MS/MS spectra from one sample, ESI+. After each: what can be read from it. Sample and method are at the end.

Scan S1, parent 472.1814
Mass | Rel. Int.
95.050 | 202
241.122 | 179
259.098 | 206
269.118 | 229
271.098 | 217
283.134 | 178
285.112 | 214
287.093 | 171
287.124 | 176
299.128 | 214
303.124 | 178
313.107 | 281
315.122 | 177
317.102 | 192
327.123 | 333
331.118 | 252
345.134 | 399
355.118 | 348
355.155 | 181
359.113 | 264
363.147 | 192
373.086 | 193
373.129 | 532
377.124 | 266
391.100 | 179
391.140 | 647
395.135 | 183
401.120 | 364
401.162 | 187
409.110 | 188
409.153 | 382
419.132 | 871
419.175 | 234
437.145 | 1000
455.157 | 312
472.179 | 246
C21H30NO11+; most likely C21H26O11 as [M+NH4]+. No structure assigned. Confidence 0.97. Elutes at 233 s.
Fragment ions: 472.179 precursor | 455.157 C21H27O11+ (NH3 lost) | 437.145 C21H25O10+ (H2O + NH3 lost) | 395.135 C19H23O9+ (C2H7NO2 lost) | 391.140 C20H23O8+ (CH7NO3 lost) | 377.124 C19H21O8+ (C2H9NO3 lost) | 373.129 C20H21O7+ (CH9NO4 lost) | 359.113 C19H19O7+ (C2H11NO4 lost) | 345.134 C19H21O6+ (C2H9NO5 lost) | 331.118 C18H19O6+ (C3H11NO5 lost) | 327.123 C19H19O5+ (C2H11NO6 lost) | 313.107 C18H17O5+ (C3H13NO6 lost) | 303.124 C17H19O5+ (C4H11NO6 lost) | 299.128 C18H19O4+ (C3H11NO7 lost) | 283.134 C18H19O3+ (C3H11NO8 lost) | 259.098 C15H15O4+ | 241.122 C16H17O2+ | 95.050 C6H7O+

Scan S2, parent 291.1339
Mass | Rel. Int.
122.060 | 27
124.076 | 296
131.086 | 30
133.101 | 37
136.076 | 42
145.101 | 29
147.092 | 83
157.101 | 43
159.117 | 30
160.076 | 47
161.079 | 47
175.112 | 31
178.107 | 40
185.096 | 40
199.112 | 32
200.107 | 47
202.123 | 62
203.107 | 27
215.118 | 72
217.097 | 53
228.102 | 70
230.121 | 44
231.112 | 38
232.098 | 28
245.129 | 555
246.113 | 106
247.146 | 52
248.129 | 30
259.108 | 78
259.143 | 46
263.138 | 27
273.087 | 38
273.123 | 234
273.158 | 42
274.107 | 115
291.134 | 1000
The ion is C15H19N2O4+. Confidence 1.00. Elutes at 234 s.
Fragment ions: 291.134 precursor | 274.107 C15H16NO4+ (NH3 lost) | 259.108 C14H15N2O3+ (CH4O lost) | 248.129 C14H18NO3+ (HNCO lost) | 247.146 C14H19N2O2+ (CO2 lost) | 246.113 C14H16NO3+ (CH3NO lost) | 245.129 C14H17N2O2+ (CH2O2 lost) | 232.098 C13H14NO3+ (C2H5NO lost) | 228.102 C14H14NO2+ (CH5NO2 lost) | 217.097 C12H13N2O2+ (C3H6O2 lost) | 215.118 C13H15N2O+ (C2H4O3 lost) | 203.107 C13H15O2+ (C2H4N2O2 lost) | 202.123 C13H16NO+ (C2H3NO3 lost) | 200.107 C13H14NO+ (C2H5NO3 lost) | 199.112 C14H15O+ (CH4N2O3 lost) | 185.096 C13H13O+ (C2H6N2O3 lost) | 175.112 C12H15O+ (C3H4N2O3 lost) | 160.076 C10H10NO+ (C5H9NO3 lost) | 159.117 C12H15+ (C3H4N2O4 lost) | 157.101 C12H13+ (C3H6N2O4 lost) | 147.092 C9H11N2+ (C6H8O4 lost) | 136.076 C8H10NO+ (C7H9NO3 lost) | 131.086 C10H11+ (C5H8N2O4 lost) | 124.076 C7H10NO+ (C8H9NO3 lost) | 122.060 C7H8NO+ (C8H11NO3 lost)

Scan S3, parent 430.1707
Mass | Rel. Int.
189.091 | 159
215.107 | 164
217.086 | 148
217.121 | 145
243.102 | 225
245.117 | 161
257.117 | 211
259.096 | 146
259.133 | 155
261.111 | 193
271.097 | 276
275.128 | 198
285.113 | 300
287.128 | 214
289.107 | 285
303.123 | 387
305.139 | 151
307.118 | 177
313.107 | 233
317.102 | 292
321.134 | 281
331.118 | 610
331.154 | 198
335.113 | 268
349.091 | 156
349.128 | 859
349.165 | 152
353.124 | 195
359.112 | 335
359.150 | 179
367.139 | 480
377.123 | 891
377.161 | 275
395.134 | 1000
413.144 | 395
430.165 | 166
C19H28NO10+; most likely C19H24O10 as [M+NH4]+. No structure assigned. Confidence 0.97. Elutes at 234 s.
Fragment ions: 395.134 C19H23O9+ (H2O + NH3 lost) | 367.139 C18H23O8+ (CH5NO2 lost) | 353.124 C17H21O8+ (C2H7NO2 lost) | 331.118 C18H19O6+ (CH9NO4 lost) | 321.134 C17H21O6+ (C2H7NO4 lost) | 317.102 C17H17O6+ (C2H11NO4 lost) | 313.107 C18H17O5+ (CH11NO5 lost) | 307.118 C16H19O6+ (C3H9NO4 lost) | 305.139 C17H21O5+ (C2H7NO5 lost) | 303.123 C17H19O5+ (C2H9NO5 lost) | 289.107 C16H17O5+ (C3H11NO5 lost) | 287.128 C17H19O4+ (C2H9NO6 lost) | 285.113 C17H17O4+ (C2H11NO6 lost) | 275.128 C16H19O4+ (C3H9NO6 lost) | 271.097 C16H15O4+ (C3H13NO6 lost) | 257.117 C16H17O3+ (C3H11NO7 lost) | 217.086 C13H13O3+ | 215.107 C14H15O2+ | 189.091 C12H13O2+

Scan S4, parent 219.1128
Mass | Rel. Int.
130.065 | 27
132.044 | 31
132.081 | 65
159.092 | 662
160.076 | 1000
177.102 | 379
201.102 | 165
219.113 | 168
C12H15N2O2+; most likely C12H14N2O2 as [M+H]+. No structure assigned. Class: Indoles and derivatives. Confidence 1.00. Elutes at 236 s.
Structure candidates for C12H14N2O2 [M+H]+, most likely first: N-Acetylserotonin, CC(=O)NCCc1c[nH]c2ccc(O)cc12: 0.11 | 3a-acetoxyl-1,2,3,3a,8,8a-hexahydropyrrolo-[2,3-b]indol, CC(=O)OC12CCNC1Nc1ccccc12: 0.03 | something else: 0.86
Fragment ions: 219.113 precursor | 201.102 C12H13N2O+ (H2O lost) | 177.102 C10H13N2O+ (C2H2O lost) | 160.076 C10H10NO+ (C2H5NO lost) | 159.092 C10H11N2+ (C2H4O2 lost) | 132.081 C9H10N+ (C3H5NO2 lost)

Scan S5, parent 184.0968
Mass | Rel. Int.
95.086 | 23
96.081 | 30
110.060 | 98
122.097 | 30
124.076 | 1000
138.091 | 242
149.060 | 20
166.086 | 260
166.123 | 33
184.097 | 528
The ion is C9H14NO3+. Confidence 1.00. Elutes at 241 s.
Fragment ions: 184.097 precursor | 166.086 C9H12NO2+ (H2O lost) | 138.091 C8H12NO+ (CH2O2 lost) | 124.076 C7H10NO+ (C2H4O2 lost) | 110.060 C6H8NO+ (C3H6O2 lost)

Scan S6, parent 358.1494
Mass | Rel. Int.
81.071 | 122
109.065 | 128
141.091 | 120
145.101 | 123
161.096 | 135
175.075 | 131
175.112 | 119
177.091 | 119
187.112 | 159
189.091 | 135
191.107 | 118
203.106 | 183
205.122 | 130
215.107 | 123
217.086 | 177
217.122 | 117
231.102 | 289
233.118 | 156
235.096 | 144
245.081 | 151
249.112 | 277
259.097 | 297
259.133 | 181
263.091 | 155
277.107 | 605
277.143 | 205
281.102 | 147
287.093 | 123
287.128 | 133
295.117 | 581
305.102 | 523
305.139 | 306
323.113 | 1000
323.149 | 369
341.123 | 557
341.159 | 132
C16H24NO8+; most likely C16H20O8 as [M+NH4]+. No structure assigned. Confidence 0.96. Elutes at 245 s.
Fragment ions: 323.113 C16H19O7+ (H2O + NH3 lost) | 305.102 C16H17O6+ (2 H2O + NH3 lost) | 287.093 C16H15O5+ (H9NO3 lost) | 281.102 C14H17O6+ (C2H7NO2 lost) | 277.107 C15H17O5+ (CH7NO3 lost) | 263.091 C14H15O5+ (C2H9NO3 lost) | 259.097 C15H15O4+ (CH9NO4 lost) | 245.081 C14H13O4+ (C2H11NO4 lost) | 233.118 C14H17O3+ (C2H7NO5 lost) | 231.102 C14H15O3+ (C2H9NO5 lost) | 217.086 C13H13O3+ (C3H11NO5 lost) | 215.107 C14H15O2+ (C2H9NO6 lost) | 205.122 C13H17O2+ (C3H7NO6 lost) | 203.106 C13H15O2+ (C3H9NO6 lost) | 191.107 C12H15O2+ (C4H9NO6 lost) | 189.091 C12H13O2+ (C4H11NO6 lost) | 187.112 C13H15O+ (C3H9NO7 lost) | 177.091 C11H13O2+ (C5H11NO6 lost) | 175.112 C12H15O+ (C4H9NO7 lost) | 175.075 C11H11O2+ (C5H13NO6 lost) | 161.096 C11H13O+ (C5H11NO7 lost) | 141.091 C8H13O2+ | 109.065 C7H9O+ | 81.071 C6H9+

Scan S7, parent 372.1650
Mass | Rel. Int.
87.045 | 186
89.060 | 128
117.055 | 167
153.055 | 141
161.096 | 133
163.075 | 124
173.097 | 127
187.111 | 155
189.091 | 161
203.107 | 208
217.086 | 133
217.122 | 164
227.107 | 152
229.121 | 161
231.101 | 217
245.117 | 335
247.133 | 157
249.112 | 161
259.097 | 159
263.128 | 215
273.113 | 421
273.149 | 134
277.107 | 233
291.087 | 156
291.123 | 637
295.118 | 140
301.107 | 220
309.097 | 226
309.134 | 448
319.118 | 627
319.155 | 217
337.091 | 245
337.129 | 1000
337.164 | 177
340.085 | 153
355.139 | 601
C17H26NO8+; most likely C17H22O8 as [M+NH4]+. No structure assigned. Confidence 0.96. Elutes at 247 s.
Fragment ions: 355.139 C17H23O8+ (NH3 lost) | 337.129 C17H21O7+ (H2O + NH3 lost) | 319.118 C17H19O6+ (2 H2O + NH3 lost) | 309.134 C16H21O6+ (CH5NO2 lost) | 309.097 C15H17O7+ (C2H9NO lost) | 301.107 C17H17O5+ (H9NO3 lost) | 295.118 C15H19O6+ (C2H7NO2 lost) | 291.123 C16H19O5+ (CH7NO3 lost) | 291.087 C15H15O6+ (C2H11NO2 lost) | 277.107 C15H17O5+ (C2H9NO3 lost) | 273.113 C16H17O4+ (CH9NO4 lost) | 263.128 C15H19O4+ (C2H7NO4 lost) | 259.097 C15H15O4+ (C2H11NO4 lost) | 249.112 C14H17O4+ (C3H9NO4 lost) | 245.117 C15H17O3+ (C2H9NO5 lost) | 231.101 C14H15O3+ (C3H11NO5 lost) | 227.107 C15H15O2+ (C2H11NO6 lost) | 203.107 C13H15O2+ (C4H11NO6 lost) | 189.091 C12H13O2+ (C5H13NO6 lost) | 173.097 C12H13O+ (C5H13NO7 lost) | 163.075 C10H11O2+ | 161.096 C11H13O+ | 153.055 C8H9O3+ | 117.055 C5H9O3+ | 89.060 C4H9O2+ | 87.045 C4H7O2+

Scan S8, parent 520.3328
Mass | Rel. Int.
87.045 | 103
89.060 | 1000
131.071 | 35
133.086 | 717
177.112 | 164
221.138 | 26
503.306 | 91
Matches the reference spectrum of undecaethylene glycol. Formula C22H46O12, ion [M+NH4]+, structure OCCOCCOCCOCCOCCOCCOCCOCCOCCOCCOCCO. (Organic oxygen compounds > Organooxygen compounds). Elutes at 250 s.
Fragment ions: 177.112 C8H17O4+ from *CCOCCOCCOCCO | 131.071 C6H11O3+ | 89.060 C4H9O2+ from *CCOCCO | 87.045 C4H7O2+

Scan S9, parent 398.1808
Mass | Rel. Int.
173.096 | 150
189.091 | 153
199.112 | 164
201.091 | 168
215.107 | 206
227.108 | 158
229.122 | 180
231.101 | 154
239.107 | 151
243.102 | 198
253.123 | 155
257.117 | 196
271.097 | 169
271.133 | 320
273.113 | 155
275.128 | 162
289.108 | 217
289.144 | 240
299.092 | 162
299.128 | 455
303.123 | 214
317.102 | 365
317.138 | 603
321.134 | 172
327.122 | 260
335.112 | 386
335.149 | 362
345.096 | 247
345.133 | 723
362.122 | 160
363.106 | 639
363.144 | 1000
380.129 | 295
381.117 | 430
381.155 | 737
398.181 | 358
C19H28NO8+; most likely C19H24O8 as [M+NH4]+. No structure assigned. Confidence 0.99. Elutes at 251 s.
Fragment ions: 398.181 precursor | 381.155 C19H25O8+ (NH3 lost) | 363.144 C19H23O7+ (H2O + NH3 lost) | 335.149 C18H23O6+ (CH5NO2 lost) | 321.134 C17H21O6+ (C2H7NO2 lost) | 303.123 C17H19O5+ (C2H9NO3 lost) | 299.128 C18H19O4+ (CH9NO4 lost) | 299.092 C17H15O5+ (C2H13NO3 lost) | 289.144 C17H21O4+ (C2H7NO4 lost) | 289.108 C16H17O5+ (C3H11NO3 lost) | 273.113 C16H17O4+ (C3H11NO4 lost) | 271.133 C17H19O3+ (C2H9NO5 lost) | 271.097 C16H15O4+ (C3H13NO4 lost) | 257.117 C16H17O3+ (C3H11NO5 lost) | 253.123 C17H17O2+ (C2H11NO6 lost) | 239.107 C16H15O2+ (C3H13NO6 lost) | 215.107 C14H15O2+ (C5H13NO6 lost) | 201.091 C13H13O2+ (C6H15NO6 lost) | 199.112 C14H15O+ (C5H13NO7 lost) | 189.091 C12H13O2+ | 173.096 C12H13O+

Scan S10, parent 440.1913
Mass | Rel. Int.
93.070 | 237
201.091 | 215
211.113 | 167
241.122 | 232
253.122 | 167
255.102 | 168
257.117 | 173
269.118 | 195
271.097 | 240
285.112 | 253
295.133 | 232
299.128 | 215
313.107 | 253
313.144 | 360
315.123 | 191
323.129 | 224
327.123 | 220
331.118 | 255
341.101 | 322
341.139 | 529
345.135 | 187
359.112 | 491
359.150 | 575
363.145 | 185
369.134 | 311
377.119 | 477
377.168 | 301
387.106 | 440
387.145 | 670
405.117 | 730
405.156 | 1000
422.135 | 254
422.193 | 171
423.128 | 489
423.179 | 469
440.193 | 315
The ion is C21H30NO9+. Confidence 0.99. Elutes at 252 s.
Fragment ions: 440.193 precursor | 405.156 C21H25O8+ (H2O + NH3 lost) | 387.145 C21H23O7+ (2 H2O + NH3 lost) | 377.168 C16H27NO9+• | 369.134 C21H21O6+ (H9NO3 lost) | 363.145 C19H23O7+ (C2H7NO2 lost) | 359.150 C20H23O6+ (CH7NO3 lost) | 345.135 C19H21O6+ (C2H9NO3 lost) | 341.139 C20H21O5+ (CH9NO4 lost) | 327.123 C19H19O5+ (C2H11NO4 lost) | 323.129 C20H19O4+ (CH11NO5 lost) | 315.123 C18H19O5+ (C3H11NO4 lost) | 313.144 C19H21O4+ (C2H9NO5 lost) | 313.107 C18H17O5+ (C3H13NO4 lost) | 299.128 C18H19O4+ (C3H11NO5 lost) | 295.133 C19H19O3+ (C2H11NO6 lost) | 257.117 C16H17O3+ (C5H13NO6 lost) | 241.122 C16H17O2+ (C5H13NO7 lost) | 211.113 C15H15O+ | 201.091 C13H13O2+ | 93.070 C7H9+

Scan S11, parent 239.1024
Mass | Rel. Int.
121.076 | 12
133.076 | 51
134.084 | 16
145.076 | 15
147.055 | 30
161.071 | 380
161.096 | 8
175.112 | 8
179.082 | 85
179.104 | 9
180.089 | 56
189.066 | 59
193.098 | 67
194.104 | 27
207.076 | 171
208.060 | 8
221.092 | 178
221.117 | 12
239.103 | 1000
C11H15N2O4+; most likely C11H14N2O4 as [M+H]+. No structure assigned. Confidence 0.99. Elutes at 252 s.
Structure candidates for C11H14N2O4 [M+H]+, most likely first: 3-[5-(3-methoxy-3-oxopropyl)pyrazin-2-yl]propanoic acid, COC(=O)CCc1cnc(CCC(=O)O)cn1: 0.18 | something else: 0.82
Fragment ions: 239.103 precursor | 221.092 C11H13N2O3+ (H2O lost) | 207.076 C10H11N2O3+ (CH4O lost) | 193.098 C10H13N2O2+ (CH2O2 lost) | 189.066 C10H9N2O2+ (CH6O2 lost) | 180.089 C9H12N2O2+• | 179.082 C9H11N2O2+ (C2H4O2 lost) | 161.071 C9H9N2O+ (C2H6O3 lost) | 147.055 C8H7N2O+ (C3H8O3 lost) | 133.076 C8H9N2+ (C3H6O4 lost)

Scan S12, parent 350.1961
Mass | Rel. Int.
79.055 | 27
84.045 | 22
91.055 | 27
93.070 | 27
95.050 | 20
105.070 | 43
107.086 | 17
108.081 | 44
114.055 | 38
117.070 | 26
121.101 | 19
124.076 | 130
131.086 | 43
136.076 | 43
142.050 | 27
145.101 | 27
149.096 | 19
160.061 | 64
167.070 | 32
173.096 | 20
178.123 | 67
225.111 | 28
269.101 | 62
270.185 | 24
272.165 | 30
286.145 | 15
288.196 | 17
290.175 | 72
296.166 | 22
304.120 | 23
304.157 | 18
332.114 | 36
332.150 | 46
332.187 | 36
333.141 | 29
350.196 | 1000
The ion is C19H28NO5+. Confidence 0.98. Elutes at 255 s.
Fragment ions: 350.196 precursor | 332.187 C19H26NO4+ (H2O lost) | 296.166 C19H22NO2+ (3 H2O lost) | 288.196 C18H26NO2+ (CH2O3 lost) | 286.145 C17H20NO3+ (C2H8O2 lost) | 272.165 C17H22NO2+ (C2H6O3 lost) | 178.123 C11H16NO+ (C8H12O4 lost) | 173.096 C12H13O+ (C7H15NO4 lost) | 167.070 C9H11O3+ (C10H17NO2 lost) | 160.061 C6H10NO4+ (C13H18O lost) | 149.096 C10H13O+ | 142.050 C6H8NO3+ | 136.076 C8H10NO+ | 131.086 C10H11+ | 124.076 C7H10NO+ | 117.070 C9H9+ | 114.055 C5H8NO2+ | 108.081 C7H10N+ | 107.086 C8H11+ | 105.070 C8H9+ | 95.050 C6H7O+ | 93.070 C7H9+ | 91.055 C7H7+ | 84.045 C4H6NO+ | 79.055 C6H7+

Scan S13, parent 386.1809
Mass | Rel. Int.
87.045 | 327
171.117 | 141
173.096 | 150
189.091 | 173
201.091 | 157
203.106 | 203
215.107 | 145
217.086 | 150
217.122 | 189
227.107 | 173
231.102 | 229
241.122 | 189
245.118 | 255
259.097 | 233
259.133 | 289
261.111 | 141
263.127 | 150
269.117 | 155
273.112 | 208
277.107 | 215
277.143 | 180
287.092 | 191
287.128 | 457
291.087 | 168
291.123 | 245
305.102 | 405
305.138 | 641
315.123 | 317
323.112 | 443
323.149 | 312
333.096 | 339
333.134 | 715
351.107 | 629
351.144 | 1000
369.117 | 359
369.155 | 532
C18H28NO8+; most likely C18H24O8 as [M+NH4]+. No structure assigned. Confidence 1.00. Elutes at 256 s.
Fragment ions: 369.155 C18H25O8+ (NH3 lost) | 351.144 C18H23O7+ (H2O + NH3 lost) | 333.134 C18H21O6+ (2 H2O + NH3 lost) | 323.149 C17H23O6+ (CH5NO2 lost) | 315.123 C18H19O5+ (H9NO3 lost) | 305.102 C16H17O6+ (C2H11NO2 lost) | 291.123 C16H19O5+ (C2H9NO3 lost) | 291.087 C15H15O6+ (C3H13NO2 lost) | 287.128 C17H19O4+ (CH9NO4 lost) | 287.092 C16H15O5+ (C2H13NO3 lost) | 277.107 C15H17O5+ (C3H11NO3 lost) | 273.112 C16H17O4+ (C2H11NO4 lost) | 269.117 C17H17O3+ (CH11NO5 lost) | 259.133 C16H19O3+ (C2H9NO5 lost) | 259.097 C15H15O4+ (C3H13NO4 lost) | 245.118 C15H17O3+ (C3H11NO5 lost) | 241.122 C16H17O2+ (C2H11NO6 lost) | 227.107 C15H15O2+ (C3H13NO6 lost) | 217.122 C14H17O2+ (C4H11NO6 lost) | 189.091 C12H13O2+ (C6H15NO6 lost) | 173.096 C12H13O+ | 171.117 C13H15+ | 87.045 C4H7O2+

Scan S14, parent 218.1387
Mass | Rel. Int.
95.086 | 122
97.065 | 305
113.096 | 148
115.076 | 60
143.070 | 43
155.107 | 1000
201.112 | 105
The ion is C10H20NO4+. Confidence 1.00. Elutes at 257 s.
Fragment ions: 201.112 C10H17O4+ (NH3 lost) | 155.107 C9H15O2+ (CH5NO2 lost) | 143.070 C7H11O3+ (C3H9NO lost) | 115.076 C6H11O2+ (C4H9NO2 lost) | 113.096 C7H13O+ (C3H7NO3 lost) | 97.065 C6H9O+ (C4H11NO3 lost) | 95.086 C7H11+ (C3H9NO4 lost)

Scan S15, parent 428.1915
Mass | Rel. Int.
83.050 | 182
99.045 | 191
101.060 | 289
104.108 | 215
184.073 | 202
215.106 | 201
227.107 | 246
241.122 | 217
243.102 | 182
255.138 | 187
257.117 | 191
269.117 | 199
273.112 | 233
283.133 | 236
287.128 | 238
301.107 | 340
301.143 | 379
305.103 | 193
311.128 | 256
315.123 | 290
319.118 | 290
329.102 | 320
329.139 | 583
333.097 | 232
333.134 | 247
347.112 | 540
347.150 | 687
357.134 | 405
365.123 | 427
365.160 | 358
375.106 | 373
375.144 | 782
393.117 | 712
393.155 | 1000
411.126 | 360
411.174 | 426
The ion is C20H30NO9+. Confidence 1.00. Elutes at 260 s.
Fragment ions: 393.155 C20H25O8+ (H2O + NH3 lost) | 375.144 C20H23O7+ (2 H2O + NH3 lost) | 365.160 C19H25O7+ (CH5NO2 lost) | 357.134 C20H21O6+ (H9NO3 lost) | 347.150 C19H23O6+ (CH7NO3 lost) | 333.134 C18H21O6+ (C2H9NO3 lost) | 333.097 C17H17O7+ (C3H13NO2 lost) | 329.139 C19H21O5+ (CH9NO4 lost) | 319.118 C17H19O6+ (C3H11NO3 lost) | 315.123 C18H19O5+ (C2H11NO4 lost) | 301.143 C18H21O4+ (C2H9NO5 lost) | 301.107 C17H17O5+ (C3H13NO4 lost) | 287.128 C17H19O4+ (C3H11NO5 lost) | 283.133 C18H19O3+ (C2H11NO6 lost) | 269.117 C17H17O3+ (C3H13NO6 lost) | 255.138 C17H19O2+ (C3H11NO7 lost) | 227.107 C15H15O2+ | 215.106 C14H15O2+ | 184.073 C9H12O4+• | 101.060 C5H9O2+ | 99.045 C5H7O2+ | 83.050 C5H7O+

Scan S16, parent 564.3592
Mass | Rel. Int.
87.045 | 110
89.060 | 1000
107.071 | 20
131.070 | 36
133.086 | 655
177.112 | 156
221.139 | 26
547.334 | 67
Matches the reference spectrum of dodecaethylene glycol. Formula C24H50O13, ion [M+NH4]+, structure O(CCOCCOCCOCCOCCO)CCOCCOCCOCCOCCOCCOCCO. Stereochemistry is not determined. Belongs to Organooxygen compounds. Elutes at 261 s.
Fragment ions: 547.334 C24H51O13+ (NH3 lost) | 221.139 C10H21O5+ from *CCOCCOCCOCCOCCO | 177.112 C8H17O4+ from *CCOCCOCCOCCO | 131.070 C6H11O3+ | 89.060 C4H9O2+ from *CCOCCO | 87.045 C4H7O2+

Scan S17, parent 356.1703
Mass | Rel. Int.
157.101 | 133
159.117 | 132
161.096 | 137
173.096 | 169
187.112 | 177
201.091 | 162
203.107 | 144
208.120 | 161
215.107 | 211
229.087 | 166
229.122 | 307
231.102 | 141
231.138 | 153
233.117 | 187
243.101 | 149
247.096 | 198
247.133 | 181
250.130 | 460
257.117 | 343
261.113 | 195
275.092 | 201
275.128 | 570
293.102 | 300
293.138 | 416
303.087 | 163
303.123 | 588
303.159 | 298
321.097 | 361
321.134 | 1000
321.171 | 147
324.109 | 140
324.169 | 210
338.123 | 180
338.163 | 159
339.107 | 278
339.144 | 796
The ion is C17H26NO7+. Confidence 1.00. Elutes at 265 s.
Fragment ions: 339.144 C17H23O7+ (NH3 lost) | 321.134 C17H21O6+ (H2O + NH3 lost) | 303.123 C17H19O5+ (2 H2O + NH3 lost) | 293.138 C16H21O5+ (CH5NO2 lost) | 293.102 C15H17O6+ (C2H9NO lost) | 275.128 C16H19O4+ (CH7NO3 lost) | 275.092 C15H15O5+ (C2H11NO2 lost) | 261.113 C15H17O4+ (C2H9NO3 lost) | 257.117 C16H17O3+ (CH9NO4 lost) | 250.130 C10H20NO6+ (C7H6O lost) | 247.133 C15H19O3+ (C2H7NO4 lost) | 247.096 C14H15O4+ (C3H11NO3 lost) | 233.117 C14H17O3+ (C3H9NO4 lost) | 231.138 C15H19O2+ (C2H7NO5 lost) | 231.102 C14H15O3+ (C3H11NO4 lost) | 229.122 C15H17O2+ (C2H9NO5 lost) | 229.087 C14H13O3+ (C3H13NO4 lost) | 215.107 C14H15O2+ (C3H11NO5 lost) | 208.120 C8H18NO5+ (C9H8O2 lost) | 203.107 C13H15O2+ (C4H11NO5 lost) | 187.112 C13H15O+ (C4H11NO6 lost) | 173.096 C12H13O+ (C5H13NO6 lost) | 161.096 C11H13O+ (C6H13NO6 lost) | 159.117 C12H15+ (C5H11NO7 lost) | 157.101 C12H13+ (C5H13NO7 lost)

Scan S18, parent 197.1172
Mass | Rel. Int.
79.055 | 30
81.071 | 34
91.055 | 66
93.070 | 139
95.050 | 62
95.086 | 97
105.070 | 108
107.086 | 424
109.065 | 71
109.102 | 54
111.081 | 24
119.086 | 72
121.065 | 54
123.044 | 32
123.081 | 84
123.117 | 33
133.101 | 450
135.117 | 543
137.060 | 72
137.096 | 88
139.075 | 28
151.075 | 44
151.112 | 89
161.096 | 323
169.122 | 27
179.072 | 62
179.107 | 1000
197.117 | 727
[M+H]+ of Loliolide (C11H16O3); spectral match. C1=C2C(C)(C)CC(O)CC2(C)OC1=O. Compound class: Organoheterocyclic compounds > Benzofurans. Elutes at 266 s.
Fragment ions: 197.117 precursor | 179.107 C11H15O2+ (H2O lost) | 169.122 C10H17O2+ (CO lost) | 161.096 C11H13O+ (2 H2O lost) | 151.112 C10H15O+ (CH2O2 lost) | 151.075 C9H11O2+ (C2H6O lost) | 137.096 C9H13O+ (C2H4O2 lost) | 137.060 C8H9O2+ (C3H8O lost) | 135.117 C10H15+ (CH2O3 lost) | 123.117 C9H15+ (C2H2O3 lost) | 123.081 C8H11O+ (C3H6O2 lost) | 123.044 C7H7O2+ (C4H10O lost) | 121.065 C8H9O+ (C3H8O2 lost) | 119.086 C9H11+ (C2H6O3 lost) | 109.102 C8H13+ (C3H4O3 lost) | 109.065 C7H9O+ (C4H8O2 lost) | 107.086 C8H11+ (C3H6O3 lost) | 105.070 C8H9+ (C3H8O3 lost) | 95.086 C7H11+ (C4H6O3 lost) | 95.050 C6H7O+ (C5H10O2 lost) | 93.070 C7H9+ (C4H8O3 lost) | 91.055 C7H7+ (C4H10O3 lost) | 81.071 C6H9+ (C5H8O3 lost) | 79.055 C6H7+ (C5H10O3 lost)

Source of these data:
Source given for the study: environmental samples
Mass spectrometer: Q Exactive
Preparation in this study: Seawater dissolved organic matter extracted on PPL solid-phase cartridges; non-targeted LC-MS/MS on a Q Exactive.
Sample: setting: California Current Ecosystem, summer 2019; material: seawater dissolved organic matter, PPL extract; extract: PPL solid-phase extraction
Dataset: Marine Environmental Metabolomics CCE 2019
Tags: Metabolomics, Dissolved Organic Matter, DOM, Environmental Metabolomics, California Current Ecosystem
